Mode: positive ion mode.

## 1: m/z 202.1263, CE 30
65.006 91
72.081 246
82.065 66 C5H8N+ (C5H12OS lost)
93.070 173 C7H9+ (C3H11NOS lost)
96.081 69 C6H10N+ (C4H10OS lost)
114.092 59
121.101 81 C9H13+ (CH7NOS lost)
138.128 409 C9H16N+ (CH4OS lost)
185.165 158
202.126 999 C10H20NOS+ (precursor)
C10H19NOS, [M+H]+: 9-methanesulfinylnonanenitrile or an isomer (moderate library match). C(CCCCCC#N)CCS(C)=O. Observed at 535 s.

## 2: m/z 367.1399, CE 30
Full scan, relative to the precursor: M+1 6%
60.081 12
86.096 48 C5H12N+
104.107 376 C5H14NO+
125.000 17
184.073 999 C5H15NO4P+ (C5H14NO4P lost)
198.089 13
367.140 80 C10H29N2O8P2+ (precursor)
The ion is C10H29N2O8P2+. Another ion of the same compound would help confirm this. Observed at 539 s.

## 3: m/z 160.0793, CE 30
61.011 148 C2H5S+ (C5H9NO lost)
65.006 225 CH5OS+ (C6H9N lost)
67.054 303 C5H7+ (C2H7NOS lost)
69.070 323 C5H9+ (C2H5NOS lost)
79.054 132 C6H7+ (CH7NOS lost)
95.049 386 C6H7O+ (CH7NS lost)
96.081 999 C6H10N+ (CH4OS lost)
115.058 179 C6H11S+ (CH3NO lost)
142.996 190
160.079 846 C7H14NOS+ (precursor)
The ion is C7H14NOS+. Observed at 542 s.

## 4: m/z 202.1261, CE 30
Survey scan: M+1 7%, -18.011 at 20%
65.006 93
72.081 90
79.054 50 C6H7+ (C4H13NOS lost)
82.065 72 C5H8N+ (C5H12OS lost)
93.070 165 C7H9+ (C3H11NOS lost)
95.086 44 C7H11+ (C3H9NOS lost)
96.081 60 C6H10N+ (C4H10OS lost)
121.101 84 C9H13+ (CH7NOS lost)
138.128 401 C9H16N+ (CH4OS lost)
202.126 999 C10H20NOS+ (precursor)
Formula C10H19NOS, ion [M+H]+. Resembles 9-methanesulfinylnonanenitrile (CS(=O)CCCCCCCCC#N) but not peak for peak; possibly an isomer. Observed at 541 s.

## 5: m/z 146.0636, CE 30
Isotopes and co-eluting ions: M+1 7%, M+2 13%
55.055 761 C4H7+ (C2H5NOS lost)
61.011 813 C2H5S+ (C4H7NO lost)
65.006 191 CH5OS+ (C5H7N lost)
75.026 145 C3H7S+ (C3H5NO lost)
81.034 144 C5H5O+ (CH7NS lost)
82.065 645 C5H8N+ (CH4OS lost)
87.026 696 C4H7S+ (C2H5NO lost)
98.060 213 C5H8NO+ (CH4S lost)
101.042 748 C5H9S+ (CH3NO lost)
146.063 999 C6H12NOS+ (precursor)
The ion is C6H12NOS+. Observed at 539 s.

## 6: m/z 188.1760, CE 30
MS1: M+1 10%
58.065 102 C3H8N+ (C6H14N2O lost)
72.044 15 C3H6NO+ (C6H16N2 lost)
72.081 104 C4H10N+ (C5H12N2O lost)
100.076 59 C5H10NO+ (piece *CCCN=C(C)O)
112.112 59 C7H14N+ (C2H8N2O lost)
114.092 242 C6H12NO+ (piece *CCCCN=C(C)O)
131.118 67 C6H15N2O+ (piece *NCCCCN=C(C)O)
143.117 17 C7H15N2O+ (C2H7N lost)
171.149 535 C9H19N2O+ (NH3 lost)
188.176 999 C9H22N3O+ (precursor)
Neutral formula C9H21N3O ([M+H]+); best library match N8-Acetylspermidine, SMILES CC(O)=NCCCCNCCCN. Observed at 538 s.

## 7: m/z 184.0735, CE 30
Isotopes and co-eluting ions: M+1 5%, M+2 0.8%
60.081 84 C3H10N+ (C2H5O4P lost)
71.073 8
86.097 368 C5H12N+ (H3PO4 lost)
98.984 9
104.107 12
125.000 220 C2H6O4P+ (C3H9N lost)
184.074 999 C5H15NO4P+ (precursor)
The ion is C5H15NO4P+. Observed at 541 s.

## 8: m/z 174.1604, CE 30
58.065 198 C3H8N+ (C5H12N2O lost)
72.081 999 C4H10N+ (C4H10N2O lost)
86.060 203 C4H8NO+ (C4H12N2 lost)
100.076 111 C5H10NO+ (C3H10N2 lost)
110.097 118 C7H12N+ (CH8N2O lost)
112.112 110 C7H14N+ (CH6N2O lost)
128.071 877
156.150 692 C8H18N3+ (H2O lost)
157.134 883 C8H17N2O+ (NH3 lost)
174.160 949 C8H20N3O+ (precursor)
Ion C8H20N3O+, likely [M+H]+ of C8H19N3O; structure open. Likely class: Carboxylic acids and derivatives. Observed at 541 s.
Candidates for C8H19N3O [M+H]+, with the chance of each: N-[3-(4-aminobutylamino)propyl]formamide, NCCCCNCCCNC=O (in silico) (9%) | NCCCCN(C=O)CCCN (in silico) (6%) | NCCCNCCCCNC=O (in silico) (3%) | other (82%)

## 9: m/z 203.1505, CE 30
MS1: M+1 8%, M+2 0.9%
70.065 203 C4H8N+ (C4H11N3O2 lost)
71.061 50 C3H7N2+ (C5H12N2O2 lost)
72.081 35 C4H10N+ (C4H9N3O2 lost)
88.087 246 C3H10N3+ (C5H9NO2 lost)
114.103 61 C5H12N3+ (C3H7NO2 lost)
116.071 311 C5H10NO2+ (C3H9N3 lost)
144.102 50 C7H14NO2+ (CH5N3 lost)
158.093 57 C6H12N3O2+ (C2H7N lost)
158.129 175 C7H16N3O+ (CH3NO lost)
203.150 999 C8H19N4O2+ (precursor)
The ion is C8H19N4O2+. Likely class: Carboxylic acids and derivatives. Possibly formed in the source. Observed at 540 s.

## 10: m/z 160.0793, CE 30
61.011 148 C2H5S+ (C5H9NO lost)
65.006 219 CH5OS+ (C6H9N lost)
67.054 313 C5H7+ (C2H7NOS lost)
69.070 345 C5H9+ (C2H5NOS lost)
79.054 127 C6H7+ (CH7NOS lost)
95.049 359 C6H7O+ (CH7NS lost)
96.081 999 C6H10N+ (CH4OS lost)
115.058 177 C6H11S+ (CH3NO lost)
142.996 170
160.079 774 C7H14NOS+ (precursor)
The ion is C7H14NOS+. Observed at 534 s.

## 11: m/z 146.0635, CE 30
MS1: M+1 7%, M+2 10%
55.055 691 C4H7+ (C2H5NOS lost)
61.011 779 C2H5S+ (C4H7NO lost)
65.006 333 CH5OS+ (C5H7N lost)
81.033 149 C5H5O+ (CH7NS lost)
82.065 686 C5H8N+ (CH4OS lost)
87.026 632 C4H7S+ (C2H5NO lost)
98.060 446 C5H8NO+ (CH4S lost)
101.042 757 C5H9S+ (CH3NO lost)
129.038 128 C6H9OS+ (NH3 lost)
146.064 999 C6H12NOS+ (precursor)
The ion is C6H12NOS+. Likely class: Sulfoxides. Observed at 543 s.

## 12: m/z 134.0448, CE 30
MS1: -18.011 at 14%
74.024 999 C2H4NO2+ (C2H4O2 lost)
88.039 687 C3H6NO2+ (CH2O2 lost)
116.034 93 C4H6NO3+ (H2O lost)
134.045 64 C4H8NO4+ (precursor)
Aspartic acid, NC(CC(=O)O)C(=O)O; C4H7NO4, [M+H]+. No standard was run. Likely class: Carboxylic acids and derivatives. Observed at 543 s.
Candidates for C4H7NO4 [M+H]+, with the chance of each: Aspartic acid, NC(CC(=O)O)C(=O)O (97%) | other (3%)

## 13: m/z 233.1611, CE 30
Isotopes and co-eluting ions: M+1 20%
60.056 108
70.065 135 C4H8N+ (C5H13N3O3 lost)
114.103 470 C5H12N3+ (C4H9NO3 lost)
138.092 111 C8H12NO+ (CH9N3O2 lost)
156.102 102 C8H14NO2+ (CH7N3O lost)
173.140 389 C7H17N4O+ (C2H4O2 lost)
174.113 147 C8H16NO3+ (CH5N3 lost)
203.150 685 C8H19N4O2+ (CH2O lost)
215.151 88 C9H19N4O2+ (H2O lost)
233.161 999 C9H21N4O3+ (precursor)
Ion C9H21N4O3+, likely [M+H]+ of C9H20N4O3; structure open. Observed at 541 s.
Candidates for C9H20N4O3 [M+H]+, with the chance of each: N=C(N)NCCCCNC(=O)CC(O)CO (in silico) (21%) | other (79%)

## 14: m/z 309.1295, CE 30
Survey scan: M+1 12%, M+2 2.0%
81.034 120 C5H5O+
97.029 304 C5H5O2+
130.050 572 C5H8NO3+ (C6H13NO5 lost)
208.061 589 C10H10NO4+ (CH11NO4 lost)
225.087 723 C10H13N2O4+ (CH8O4 lost)
238.071 153 C11H12NO5+ (H9NO3 lost)
256.082 154 C11H14NO6+ (2 H2O + NH3 lost)
273.108 999 C11H17N2O6+ (2 H2O lost)
291.119 468 C11H19N2O7+ (H2O lost)
309.130 177 C11H21N2O8+ (precursor)
Ion C11H21N2O8+, likely [M+H]+ of C11H20N2O8; structure open. Likely class: Carboxylic acids and derivatives. Observed at 544 s.
Candidates for C11H20N2O8 [M+H]+, with the chance of each: NC(=O)CCC(NCC(=O)C(O)C(O)C(O)CO)C(=O)O (45%) | NC(=O)CCC(NC(C=O)C(O)C(O)C(O)CO)C(=O)O (in silico) (3%) | other (52%)

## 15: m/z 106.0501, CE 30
60.045 999 C2H6NO+ (CH2O2 lost)
64.927 16
70.029 16
88.039 189 C3H6NO2+ (H2O lost)
106.050 56 C3H8NO3+ (precursor)
SERINE, NC(CO)C(=O)O; C3H7NO3, [M+H]+. No standard was run. Observed at 534 s.
Candidates for C3H7NO3 [M+H]+, with the chance of each: SERINE, NC(CO)C(=O)O (92%) | other (8%)

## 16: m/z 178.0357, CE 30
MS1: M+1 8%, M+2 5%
55.055 143 C4H7+ (C2H5NOS2 lost)
70.065 51
71.990 131 C2H2NS+ (C4H10OS lost)
98.060 16
114.037 999 C5H8NS+ (piece *CCCCN=C=S)
116.071 103
118.069 22 C5H12NS+ (COS lost)
119.053 144 C5H11OS+ (piece *CCCCS(C)=O)
132.065 35
178.036 38 C6H12NOS2+ (precursor)
sulforaphane, C6H11NOS2, [M+H]+, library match (level 2). SMILES CS(=O)CCCCN=C=S. Observed at 536 s.

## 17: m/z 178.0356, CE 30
55.055 123 C4H7+ (C2H5NOS2 lost)
70.065 30
71.990 122 C2H2NS+ (C4H10OS lost)
89.042 10
98.060 10
114.037 999 C5H8NS+ (piece *CCCCN=C=S)
116.071 71
118.069 16 C5H12NS+ (COS lost)
119.053 136 C5H11OS+ (piece *CCCCS(C)=O)
178.036 39 C6H12NOS2+ (precursor)
sulforaphane, C6H11NOS2, [M+H]+, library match (level 2). SMILES CS(=O)CCCCN=C=S. Observed at 533 s.

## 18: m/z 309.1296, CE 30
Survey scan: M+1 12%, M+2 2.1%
81.034 118 C5H5O+
97.029 280 C5H5O2+
130.050 572 C5H8NO3+ (C6H13NO5 lost)
208.061 592 C10H10NO4+ (CH11NO4 lost)
225.087 784 C10H13N2O4+ (CH8O4 lost)
238.071 150 C11H12NO5+ (H9NO3 lost)
256.082 140 C11H14NO6+ (2 H2O + NH3 lost)
273.108 999 C11H17N2O6+ (2 H2O lost)
291.119 494 C11H19N2O7+ (H2O lost)
309.129 177 C11H21N2O8+ (precursor)
Ion C11H21N2O8+, likely [M+H]+ of C11H20N2O8; structure open. Observed at 537 s.
Candidates for C11H20N2O8 [M+H]+, with the chance of each: NC(=O)CCC(NCC(=O)C(O)C(O)C(O)CO)C(=O)O (45%) | NC(=O)CCC(NC(C=O)C(O)C(O)C(O)CO)C(=O)O (in silico) (3%) | other (52%)

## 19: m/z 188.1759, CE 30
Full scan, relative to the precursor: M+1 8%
58.065 72 C3H8N+ (C6H14N2O lost)
72.081 113 C4H10N+ (C5H12N2O lost)
100.076 49 C5H10NO+ (piece *CCCN=C(C)O)
112.112 46 C7H14N+ (C2H8N2O lost)
114.091 213 C6H12NO+ (piece *CCCCN=C(C)O)
129.102 31
131.118 60 C6H15N2O+ (piece *NCCCCN=C(C)O)
154.098 28
171.149 474 C9H19N2O+ (NH3 lost)
188.176 999 C9H22N3O+ (precursor)
Neutral formula C9H21N3O ([M+H]+); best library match N8-Acetylspermidine, SMILES CC(O)=NCCCCNCCCN. Observed at 541 s.

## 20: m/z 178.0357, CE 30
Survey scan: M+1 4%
55.055 127 C4H7+ (C2H5NOS2 lost)
70.065 12
71.990 128 C2H2NS+ (C4H10OS lost)
98.060 12
114.037 999 C5H8NS+ (piece *CCCCN=C=S)
116.070 28
118.069 18 C5H12NS+ (COS lost)
119.053 139 C5H11OS+ (piece *CCCCS(C)=O)
132.066 43
178.036 41 C6H12NOS2+ (precursor)
Neutral formula C6H11NOS2 ([M+H]+); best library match sulforaphane, SMILES CS(=O)CCCCN=C=S. Observed at 540 s.

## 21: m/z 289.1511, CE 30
60.056 69
70.065 402 C4H8N+
112.087 146 C5H10N3+ (C6H11NO5 lost)
114.103 125 C5H12N3+ (C6H9NO5 lost)
131.129 61 C5H15N4+ (C6H6O5 lost)
168.102 105 C9H14NO2+ (C2H7N3O3 lost)
227.151 199 C10H19N4O2+ (CH2O3 lost)
230.103 77 C10H16NO5+ (CH5N3 lost)
272.124 67 C11H18N3O5+ (NH3 lost)
289.151 999 C11H21N4O5+ (precursor)
Ion C11H21N4O5+, likely [M+H]+ of C11H20N4O5; structure open. Observed at 534 s.

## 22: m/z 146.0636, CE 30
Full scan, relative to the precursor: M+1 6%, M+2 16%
50.040 90
55.055 779 C4H7+ (C2H5NOS lost)
61.011 673 C2H5S+ (C4H7NO lost)
65.006 202 CH5OS+ (C5H7N lost)
75.026 142 C3H7S+ (C3H5NO lost)
82.065 662 C5H8N+ (CH4OS lost)
87.027 648 C4H7S+ (C2H5NO lost)
98.060 385 C5H8NO+ (CH4S lost)
101.042 564 C5H9S+ (CH3NO lost)
146.063 999 C6H12NOS+ (precursor)
The ion is C6H12NOS+. Observed at 536 s.

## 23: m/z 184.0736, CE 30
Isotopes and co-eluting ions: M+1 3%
60.081 80 C3H10N+ (C2H5O4P lost)
71.073 6
86.097 348 C5H12N+ (H3PO4 lost)
98.984 5
104.107 9
125.000 214 C2H6O4P+ (C3H9N lost)
184.074 999 C5H15NO4P+ (precursor)
The ion is C5H15NO4P+. Observed at 537 s.

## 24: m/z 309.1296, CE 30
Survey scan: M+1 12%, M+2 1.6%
81.034 125 C5H5O+
97.029 294 C5H5O2+
130.050 533 C5H8NO3+ (C6H13NO5 lost)
208.061 538 C10H10NO4+ (CH11NO4 lost)
225.087 747 C10H13N2O4+ (CH8O4 lost)
238.071 132 C11H12NO5+ (H9NO3 lost)
256.081 160 C11H14NO6+ (2 H2O + NH3 lost)
273.108 999 C11H17N2O6+ (2 H2O lost)
291.119 482 C11H19N2O7+ (H2O lost)
309.130 196 C11H21N2O8+ (precursor)
Ion C11H21N2O8+, likely [M+H]+ of C11H20N2O8; structure open. Observed at 541 s.
Candidates for C11H20N2O8 [M+H]+, with the chance of each: NC(=O)CCC(NCC(=O)C(O)C(O)C(O)CO)C(=O)O (45%) | NC(=O)CCC(NC(C=O)C(O)C(O)C(O)CO)C(=O)O (in silico) (3%) | other (52%)

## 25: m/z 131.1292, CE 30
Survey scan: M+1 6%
60.056 388
72.081 999 C4H10N+ (CH5N3 lost)
97.076 43
114.103 289 C5H12N3+ (NH3 lost)
131.129 169 C5H15N4+ (precursor)
The ion is C5H15N4+. Possibly formed in the source. Observed at 536 s.

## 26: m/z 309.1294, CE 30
81.034 149 C5H5O+
97.029 281 C5H5O2+
130.050 549 C5H8NO3+ (C6H13NO5 lost)
208.061 665 C10H10NO4+ (CH11NO4 lost)
225.087 863 C10H13N2O4+ (CH8O4 lost)
238.071 156 C11H12NO5+ (H9NO3 lost)
256.082 143 C11H14NO6+ (2 H2O + NH3 lost)
273.108 999 C11H17N2O6+ (2 H2O lost)
291.119 462 C11H19N2O7+ (H2O lost)
309.130 185 C11H21N2O8+ (precursor)
Ion C11H21N2O8+, likely [M+H]+ of C11H20N2O8; structure open. Observed at 534 s.
Candidates for C11H20N2O8 [M+H]+, with the chance of each: NC(=O)CCC(NCC(=O)C(O)C(O)C(O)CO)C(=O)O (45%) | NC(=O)CCC(NC(C=O)C(O)C(O)C(O)CO)C(=O)O (in silico) (3%) | other (52%)

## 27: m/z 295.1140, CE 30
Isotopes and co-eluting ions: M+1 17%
87.055 188 C3H7N2O+
133.061 108 C4H9N2O3+ (C6H10O5 lost)
145.061 157 C5H9N2O3+ (C5H10O5 lost)
150.055 69 C8H8NO2+ (C2H11NO6 lost)
194.045 222 C9H8NO4+ (CH11NO4 lost)
197.092 64 C9H13N2O3+ (CH6O5 lost)
211.072 999 C9H11N2O4+ (CH8O4 lost)
241.082 72 C10H13N2O5+ (3 H2O lost)
259.093 860 C10H15N2O6+ (2 H2O lost)
277.103 189 C10H17N2O7+ (H2O lost)
Ion C10H19N2O8+, likely [M+H]+ of C10H18N2O8; structure open. Observed at 544 s.
Candidates for C10H18N2O8 [M+H]+, with the chance of each: Fructose-asparagine, NC(=O)CC(NCC(=O)C(O)C(O)C(O)CO)C(=O)O (31%) | NC(=O)CC(NCC1(O)OCC(O)C(O)C1O)C(=O)O (4%) | NC(=O)CC(NC(C=O)C(O)C(O)C(O)CO)C(=O)O (in silico) (4%) | other (61%)

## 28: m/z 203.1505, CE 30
70.065 165 C4H8N+ (C4H11N3O2 lost)
71.060 41 C3H7N2+ (C5H12N2O2 lost)
72.081 30 C4H10N+ (C4H9N3O2 lost)
84.081 29 C5H10N+ (C3H9N3O2 lost)
88.087 199 C3H10N3+ (C5H9NO2 lost)
114.103 33 C5H12N3+ (C3H7NO2 lost)
116.071 256 C5H10NO2+ (C3H9N3 lost)
158.093 61 C6H12N3O2+ (C2H7N lost)
158.129 153 C7H16N3O+ (CH3NO lost)
203.150 999 C8H19N4O2+ (precursor)
The ion is C8H19N4O2+. Possibly formed in the source. Observed at 543 s.

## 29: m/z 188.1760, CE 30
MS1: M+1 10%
58.065 84 C3H8N+ (C6H14N2O lost)
72.044 16 C3H6NO+ (C6H16N2 lost)
72.081 97 C4H10N+ (C5H12N2O lost)
100.076 53 C5H10NO+ (piece *CCCN=C(C)O)
112.112 57 C7H14N+ (C2H8N2O lost)
114.092 227 C6H12NO+ (piece *CCCCN=C(C)O)
131.118 67 C6H15N2O+ (piece *NCCCCN=C(C)O)
170.165 16 C9H20N3+ (H2O lost)
171.149 514 C9H19N2O+ (NH3 lost)
188.176 999 C9H22N3O+ (precursor)
Putatively N8-Acetylspermidine (C9H21N3O, [M+H]+): CC(O)=NCCCCNCCCN. Observed at 534 s.

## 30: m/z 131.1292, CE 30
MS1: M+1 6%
60.056 455
72.081 999 C4H10N+ (CH5N3 lost)
97.076 40
114.103 331 C5H12N3+ (NH3 lost)
131.130 158 C5H15N4+ (precursor)
The ion is C5H15N4+. Likely class: Organonitrogen compounds. Possibly formed in the source. Observed at 539 s.

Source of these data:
Organism: Arabidopsis thaliana
MS platform: Thermo Q Exactive HF hybrid Orbitrap
This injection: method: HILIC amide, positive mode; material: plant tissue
Data set: Arabidopsis Nit1 knockout metabolomics
